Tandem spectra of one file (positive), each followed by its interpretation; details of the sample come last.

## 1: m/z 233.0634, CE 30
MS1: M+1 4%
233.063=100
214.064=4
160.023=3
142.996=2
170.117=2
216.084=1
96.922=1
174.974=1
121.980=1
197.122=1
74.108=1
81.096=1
No confident match or formula. Observed at 443 s.

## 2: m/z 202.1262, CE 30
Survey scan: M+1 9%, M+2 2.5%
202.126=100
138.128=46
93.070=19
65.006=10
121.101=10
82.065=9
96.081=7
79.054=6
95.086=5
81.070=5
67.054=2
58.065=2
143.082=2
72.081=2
C10H19NOS, seen as [M+H]+. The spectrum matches 9-methanesulfinylnonanenitrile, CS(=O)CCCCCCCCC#N (MSI level 2). Observed at 444 s.
Assigned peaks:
- 79.054 = C6H7+ loss of C4H13NOS
- 81.070 = C6H9+ loss of C4H11NOS
- 82.065 = C5H8N+ (piece *CCCCC#N)
- 93.070 = C7H9+ loss of C3H11NOS
- 95.086 = C7H11+ loss of C3H9NOS
- 96.081 = C6H10N+ (piece *CCCCCC#N)
- 121.101 = C9H13+ loss of CH7NOS
- 138.128 = C9H16N+ (piece *CCCCCCCCC#N)
- 202.126 = precursor

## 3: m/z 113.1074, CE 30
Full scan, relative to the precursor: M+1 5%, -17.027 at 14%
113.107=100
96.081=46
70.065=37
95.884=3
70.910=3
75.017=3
Ion C6H13N2+, likely [M+H]+ of C6H12N2; structure open. Estimated probability 0.84. Observed at 443 s.
Assigned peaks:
- 70.065 = C4H8N+ loss of C2H5N
- 96.081 = C6H10N+ loss of NH3
- 113.107 = precursor

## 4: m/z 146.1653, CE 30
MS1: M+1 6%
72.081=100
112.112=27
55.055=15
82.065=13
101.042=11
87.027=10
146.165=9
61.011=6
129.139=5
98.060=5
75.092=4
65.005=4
Neutral formula C7H19N3 ([M+H]+); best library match spermidine, SMILES NCCCCNCCCN. Belongs to Organic nitrogen compounds > Organonitrogen compounds. Observed at 444 s.
Assigned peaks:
- 55.055 = C4H7+ loss of C3H13N3
- 72.081 = C4H10N+ (piece *CCCCN)
- 75.092 = C3H11N2+ loss of C4H9N
- 129.139 = C7H17N2+ loss of NH3
- 146.165 = precursor

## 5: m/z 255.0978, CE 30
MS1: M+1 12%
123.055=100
Best structure, with high confidence: Nicotinamide riboside, NC(=O)c1ccc[n+](C2OC(CO)C(O)C2O)c1 (C11H15N2O5, [M]+). Likely class: Organooxygen compounds. Estimated probability 0.94. Observed at 443 s.
Assigned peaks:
- 123.055 = C6H7N2O+ loss of C5H8O4
Chance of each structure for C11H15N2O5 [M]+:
- Nicotinamide riboside, NC(=O)c1ccc[n+](C2OC(CO)C(O)C2O)c1: 0.94
- other: 0.06

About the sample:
Source: Arabidopsis thaliana
Mass spectrometer: Thermo Q Exactive HF hybrid Orbitrap
Run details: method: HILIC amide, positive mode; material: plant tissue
Project: Arabidopsis Nit1 knockout metabolomics
Accession: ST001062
